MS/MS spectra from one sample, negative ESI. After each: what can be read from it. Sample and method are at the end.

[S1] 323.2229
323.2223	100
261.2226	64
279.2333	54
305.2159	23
C19H31O4-; most likely C19H32O4 as [M-H]-. No structure assigned. Confidence 0.98. Energy setting: 50.
Fragment ions: m/z 261.2226 C18H29O- (loss of CH2O3); m/z 279.2333 C18H31O2- (loss of CO2); m/z 323.2223 C19H31O4- (precursor)

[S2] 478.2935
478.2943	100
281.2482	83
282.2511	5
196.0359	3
C23H45NO7P-; most likely C23H46NO7P as [M-H]-. No structure assigned. Class: Glycerophospholipids. Confidence 1.00. Energy setting: 50.
Fragment ions: m/z 281.2482 C18H33O2-; m/z 478.2943 C23H45NO7P- (precursor)

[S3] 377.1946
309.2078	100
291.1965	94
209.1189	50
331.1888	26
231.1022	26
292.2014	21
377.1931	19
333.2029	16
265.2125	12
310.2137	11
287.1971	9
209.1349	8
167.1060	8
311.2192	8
Composition C19H30NaO6-; not identified further. Class: Fatty Acyls. Another ion of the same compound would help confirm this. Confidence 0.96. Energy setting: 50.
Fragment ions: m/z 167.1060 C8H16NaO2-; m/z 209.1189 C12H17O3-; m/z 291.1965 C18H27O3- (loss of CH3NaO3); m/z 309.2078 C18H29O4- (loss of CHNaO2); m/z 331.1888 C18H28NaO4- (loss of CH2O2); m/z 377.1931 C19H30NaO6- (precursor)

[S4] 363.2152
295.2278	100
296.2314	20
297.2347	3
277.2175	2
Composition C19H32NaO5-; not identified further. Class: Fatty Acyls. Another ion of the same compound would help confirm this. Confidence 0.93.
Fragment ions: m/z 295.2278 C18H31O3- (loss of CHNaO2)

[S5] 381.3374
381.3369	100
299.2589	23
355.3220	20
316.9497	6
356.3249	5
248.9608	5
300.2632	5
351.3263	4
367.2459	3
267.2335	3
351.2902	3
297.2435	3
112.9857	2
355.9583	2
Composition C24H45O3-; not identified further. Confidence 0.99.
Fragment ions: m/z 267.2335 C17H31O2-; m/z 297.2435 C18H33O3- (loss of C6H12); m/z 299.2589 C18H35O3- (loss of C6H10); m/z 351.2902 C22H39O3- (loss of C2H6); m/z 351.3263 C23H43O2- (loss of CH2O); m/z 355.3220 C22H43O3- (loss of C2H2); m/z 381.3369 C24H45O3- (precursor)

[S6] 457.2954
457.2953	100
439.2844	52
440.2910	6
Composition C28H41O5-; not identified further. Confidence 0.99. Energy setting: 50.
Fragment ions: m/z 439.2844 C28H39O4- (loss of H2O); m/z 457.2953 C28H41O5- (precursor)

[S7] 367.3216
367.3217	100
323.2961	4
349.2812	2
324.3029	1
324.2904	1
Composition C23H43O3-; not identified further. Confidence 0.99. Energy setting: 50.
Fragment ions: m/z 323.2961 C21H39O2- (loss of C2H4O); m/z 367.3217 C23H43O3- (precursor)

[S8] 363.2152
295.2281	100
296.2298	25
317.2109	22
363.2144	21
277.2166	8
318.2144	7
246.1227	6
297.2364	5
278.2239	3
Composition C19H32NaO5-; not identified further. Class: Fatty Acyls. Another ion of the same compound would help confirm this. Confidence 0.96. Energy setting: 50.
Fragment ions: m/z 277.2166 C18H29O2- (loss of CH3NaO3); m/z 295.2281 C18H31O3- (loss of CHNaO2); m/z 363.2144 C19H32NaO5- (precursor)

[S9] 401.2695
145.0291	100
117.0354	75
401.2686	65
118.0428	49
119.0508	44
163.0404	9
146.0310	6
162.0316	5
C25H37O4-; most likely C25H38O4 as [M-H]-. No structure assigned. Class: Cinnamic acids and derivatives. Confidence 0.92. Energy setting: 50.
Fragment ions: m/z 117.0354 C8H5O-; m/z 118.0428 C8H6O-•; m/z 119.0508 C8H7O-; m/z 145.0291 C9H5O2-; m/z 163.0404 C9H7O3-; m/z 401.2686 C25H37O4- (precursor)

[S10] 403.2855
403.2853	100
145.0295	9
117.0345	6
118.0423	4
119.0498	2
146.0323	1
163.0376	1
C25H39O4-; most likely C25H40O4 as [M-H]-. No structure assigned. Class: Cinnamic acids and derivatives. Confidence 0.97. Energy setting: 50.
Ranked candidates for C25H40O4 [M-H]-: O=C(C=Cc1ccc(O)cc1)OCCCCCCCCCCCCCCCCO (in silico), p=0.11; not listed, p=0.89
Fragment ions: m/z 117.0345 C8H5O-; m/z 118.0423 C8H6O-•; m/z 119.0498 C8H7O-; m/z 145.0295 C9H5O2-; m/z 403.2853 C25H39O4- (precursor)

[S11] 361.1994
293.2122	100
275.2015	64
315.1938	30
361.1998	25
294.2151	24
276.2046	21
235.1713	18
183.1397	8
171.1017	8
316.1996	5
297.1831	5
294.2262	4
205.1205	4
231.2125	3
Composition C19H30NaO5-; not identified further. Class: Fatty Acyls. Another ion of the same compound would help confirm this. Confidence 0.94. Energy setting: 50.
Fragment ions: m/z 183.1397 C11H19O2-; m/z 235.1713 C15H23O2-; m/z 275.2015 C18H27O2- (loss of CH3NaO3); m/z 293.2122 C18H29O3- (loss of CHNaO2); m/z 297.1831 C18H26NaO2- (loss of CH2O2 + H2O); m/z 315.1938 C18H28NaO3- (loss of CH2O2); m/z 361.1998 C19H30NaO5- (precursor)

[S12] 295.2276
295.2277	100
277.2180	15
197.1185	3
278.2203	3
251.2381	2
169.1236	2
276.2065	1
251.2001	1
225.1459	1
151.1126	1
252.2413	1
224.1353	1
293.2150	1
Composition C18H31O3-; not identified further. Class: Fatty Acyls. Confidence 1.00. Energy setting: 50.
Fragment ions: m/z 151.1126 C10H15O-; m/z 169.1236 C10H17O2-; m/z 197.1185 C11H17O3- (loss of C7H14); m/z 251.2381 C17H31O- (loss of CO2); m/z 277.2180 C18H29O2- (loss of H2O); m/z 295.2277 C18H31O3- (precursor)

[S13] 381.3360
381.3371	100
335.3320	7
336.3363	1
Composition C24H45O3-; not identified further. Class: Fatty Acyls. Confidence 0.99. Energy setting: 50.
Fragment ions: m/z 335.3320 C23H43O- (loss of CH2O2); m/z 381.3371 C24H45O3- (precursor)

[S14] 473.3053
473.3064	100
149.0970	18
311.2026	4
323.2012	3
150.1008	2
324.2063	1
C32H41O3-; most likely C32H42O3 as [M-H]-. No structure assigned. Class: Benzene and substituted derivatives. Confidence 0.99. Energy setting: 50.
Ranked candidates for C32H42O3 [M-H]-: CC(C)(C)c1ccc(O)c(Cc2cc(C(C)(C)C)cc(Cc3cc(C(C)(C)C)ccc3O)c2O)c1, p=0.39; CC(C)(C)c1ccc(Cc2cc(C(C)(C)C)cc(Cc3ccc(C(C)(C)C)cc3O)c2O)c(O)c1, p=0.04; not listed, p=0.57
Fragment ions: m/z 149.0970 C10H13O-; m/z 311.2026 C21H27O2-; m/z 323.2012 C22H27O2-; m/z 473.3064 C32H41O3- (precursor)

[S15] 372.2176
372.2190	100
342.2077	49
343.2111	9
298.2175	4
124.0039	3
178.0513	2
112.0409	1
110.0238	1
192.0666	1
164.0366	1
Level 3: C22H31NO4 | [M-H]- | Equisetin or isomer | O=C1C(=C(O)C2(C)C(C=CC)C=CC3CC(C)CCC32)C(=O)N(C)C1CO. Compound class: Pyrrolidines. Energy setting: 50.
Fragment ions: m/z 110.0238 C5H4NO2-; m/z 112.0409 C5H6NO2-; m/z 178.0513 C9H8NO3-; m/z 192.0666 C10H10NO3-; m/z 298.2175 C20H28NO- (loss of C2H2O3); m/z 342.2077 C21H28NO3- (loss of CH2O); m/z 372.2190 C22H30NO4- (precursor)

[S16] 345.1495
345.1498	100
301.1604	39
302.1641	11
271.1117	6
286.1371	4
Composition C23H21O3-; not identified further. Class: Benzene and substituted derivatives. Confidence 0.99. Energy setting: 50.
Fragment ions: m/z 301.1604 C22H21O- (loss of CO2); m/z 345.1498 C23H21O3- (precursor)

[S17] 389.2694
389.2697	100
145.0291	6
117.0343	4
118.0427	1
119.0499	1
Composition C24H37O4-; not identified further. Confidence 0.97. Energy setting: 50.
Fragment ions: m/z 117.0343 C8H5O-; m/z 118.0427 C8H6O-•; m/z 119.0499 C8H7O-; m/z 145.0291 C9H5O2-; m/z 389.2697 C24H37O4- (precursor)

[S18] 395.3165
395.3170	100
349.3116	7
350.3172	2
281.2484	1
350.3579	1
Composition C24H43O4-; not identified further. Confidence 0.99. Energy setting: 50.
Fragment ions: m/z 281.2484 C18H33O2-; m/z 349.3116 C23H41O2- (loss of CH2O2); m/z 395.3170 C24H43O4- (precursor)

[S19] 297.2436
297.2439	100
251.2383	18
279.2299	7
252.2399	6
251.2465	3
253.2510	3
No confident match or formula. Energy setting: 50.

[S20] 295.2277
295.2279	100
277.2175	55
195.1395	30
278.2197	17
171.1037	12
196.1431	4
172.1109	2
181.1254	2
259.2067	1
Composition C18H31O3-; not identified further. Class: Fatty Acyls. Confidence 1.00. Energy setting: 50.
Fragment ions: m/z 171.1037 C9H15O3-; m/z 195.1395 C12H19O2-; m/z 277.2175 C18H29O2- (loss of H2O); m/z 295.2279 C18H31O3- (precursor)

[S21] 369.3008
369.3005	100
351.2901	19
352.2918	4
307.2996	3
C22H41O4-; most likely C22H42O4 as [M-H]-. No structure assigned. Class: Fatty Acyls. Confidence 0.99. Energy setting: 50.
Ranked candidates for C22H42O4 [M-H]-: Docosanedioate, O=C(O)CCCCCCCCCCCCCCCCCCCCC(=O)O, p=0.43; 3,3,16,16-tetramethyloctadecanedioic acid, CC(C)(CCCCCCCCCCCCC(C)(C)CC(=O)O)CC(=O)O, p=0.04; 3,12-dibutyltetradecanedioic acid, CCCCC(CCCCCCCCC(CCCC)CC(=O)O)CC(=O)O, p=0.04; not listed, p=0.49
Fragment ions: m/z 351.2901 C22H39O3- (loss of H2O); m/z 369.3005 C22H41O4- (precursor)

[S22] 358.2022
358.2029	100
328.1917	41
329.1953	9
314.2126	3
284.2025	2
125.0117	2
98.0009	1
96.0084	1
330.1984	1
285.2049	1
C21H28NO4-; most likely C21H29NO4 as [M-H]-. No structure assigned. Confidence 0.98. Energy setting: 50.
Ranked candidates for C21H29NO4 [M-H]-: CC=CC=CC=CCC(C)CCC=C(C)C(O)=C1C(=O)NC(CO)C1=O, p=0.39; trichosetin, CC=CC1C=CC2CC(C)CCC2C1(C)C(O)=C1C(=O)C(CO)N=C1O, p=0.12; not listed, p=0.49
Fragment ions: m/z 284.2025 C19H26NO- (loss of C2H2O3); m/z 314.2126 C20H28NO2- (loss of CO2); m/z 328.1917 C20H26NO3- (loss of CH2O); m/z 358.2029 C21H28NO4- (precursor)

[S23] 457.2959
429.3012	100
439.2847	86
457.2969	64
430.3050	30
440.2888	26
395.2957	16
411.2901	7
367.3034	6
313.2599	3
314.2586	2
Composition C28H41O5-; not identified further. Confidence 0.97. Energy setting: 50.
Fragment ions: m/z 395.2957 C27H39O2- (loss of CH2O3); m/z 411.2901 C27H39O3- (loss of CH2O2); m/z 429.3012 C27H41O4- (loss of CO); m/z 439.2847 C28H39O4- (loss of H2O); m/z 457.2969 C28H41O5- (precursor)

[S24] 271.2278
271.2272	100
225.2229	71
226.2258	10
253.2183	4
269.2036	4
Composition C16H31O3-; not identified further. Class: Fatty Acyls. Confidence 1.00. Energy setting: 50.
Fragment ions: m/z 225.2229 C15H29O- (loss of CH2O2); m/z 253.2183 C16H29O2- (loss of H2O); m/z 271.2272 C16H31O3- (precursor)

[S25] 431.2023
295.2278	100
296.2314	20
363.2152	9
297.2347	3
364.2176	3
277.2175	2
No confident match or formula.

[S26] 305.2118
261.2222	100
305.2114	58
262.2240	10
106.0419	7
C19H29O3-; most likely C19H30O3 as [M-H]-. No structure assigned. Confidence 0.92. Energy setting: 50.
Ranked candidates for C19H30O3 [M-H]-: 5-dodecyl-2-hydroxybenzoic acid, CCCCCCCCCCCCc1ccc(O)c(C(=O)O)c1, p=0.13; 4-dodecyl-2-hydroxybenzoic acid, CCCCCCCCCCCCc1ccc(C(=O)O)c(O)c1, p=0.04; Salaceyin B, CCC(C)CCCCCCCCc1cccc(O)c1C(=O)O, p=0.04; 2-dodecyl-4-hydroxybenzoic acid, CCCCCCCCCCCCc1cc(O)ccc1C(=O)O, p=0.04; 6-dodecylsalicylic acid, CCCCCCCCCCCCc1cccc(O)c1C(=O)O, p=0.04; not listed, p=0.71
Fragment ions: m/z 261.2222 C18H29O- (loss of CO2); m/z 305.2114 C19H29O3- (precursor)

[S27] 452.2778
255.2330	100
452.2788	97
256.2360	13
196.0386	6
Level 3: LPE 16:0 | C21H44NO7P | [M-H]-. Energy setting: 50.
Fragment ions: m/z 196.0386 C5H11NO5P-; m/z 255.2330 C16H31O2-; m/z 452.2788 C21H43NO7P- (precursor)

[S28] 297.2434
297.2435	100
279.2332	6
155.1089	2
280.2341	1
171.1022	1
Composition C18H33O3-; not identified further. Class: Fatty Acyls. Confidence 1.00. Energy setting: 50.
Fragment ions: m/z 171.1022 C9H15O3-; m/z 279.2332 C18H31O2- (loss of H2O); m/z 297.2435 C18H33O3- (precursor)

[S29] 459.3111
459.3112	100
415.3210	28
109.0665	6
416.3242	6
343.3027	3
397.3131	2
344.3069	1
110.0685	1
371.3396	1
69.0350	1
C28H43O5-; most likely C28H44O5 as [M-H]-. No structure assigned. Class: Steroids and steroid derivatives. Confidence 0.98. Energy setting: 50.
Fragment ions: m/z 109.0665 C7H9O-; m/z 415.3210 C27H43O3- (loss of CO2); m/z 459.3112 C28H43O5- (precursor)

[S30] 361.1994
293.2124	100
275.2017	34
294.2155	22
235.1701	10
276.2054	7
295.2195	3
Composition C19H30NaO5-; not identified further. Class: Fatty Acyls. Another ion of the same compound would help confirm this. Confidence 0.95.
Fragment ions: m/z 235.1701 C15H23O2-; m/z 275.2017 C18H27O2- (loss of CH3NaO3); m/z 293.2124 C18H29O3- (loss of CHNaO2)

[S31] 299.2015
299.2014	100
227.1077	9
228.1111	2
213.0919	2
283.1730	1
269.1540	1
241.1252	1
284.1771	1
C20H27O2-; most likely C20H28O2 as [M-H]-. No structure assigned. Class: Prenol lipids. Confidence 0.97. Energy setting: 50.
Ranked candidates for C20H28O2 [M-H]-: Sugiol, CC(C)c1cc2c(cc1O)C1(C)CCCC(C)(C)C1CC2=O, p=0.29; 7-Oxototarol, CC(C)c1c(O)ccc2c1C(=O)CC1C(C)(C)CCCC21C, p=0.06; CC(C)c1cc2c(cc1O)C(=O)CC1C(C)(C)CCCC21C, p=0.05; CCc1cc2c(cc1OC)C(=O)CC1C(C)(C)CCCC21C, p=0.04; not listed, p=0.56
Fragment ions: m/z 213.0919 C14H13O2- (loss of C6H14); m/z 227.1077 C15H15O2- (loss of C5H12); m/z 269.1540 C18H21O2- (loss of C2H6); m/z 299.2014 C20H27O2- (precursor)

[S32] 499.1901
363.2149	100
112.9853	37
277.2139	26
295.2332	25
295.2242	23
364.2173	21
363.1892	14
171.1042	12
Not annotated. Energy setting: 50.

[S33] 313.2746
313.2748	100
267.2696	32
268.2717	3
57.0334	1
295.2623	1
Composition C19H37O3-; not identified further. Confidence 1.00. Energy setting: 50.
Fragment ions: m/z 267.2696 C18H35O- (loss of CH2O2); m/z 313.2748 C19H37O3- (precursor)
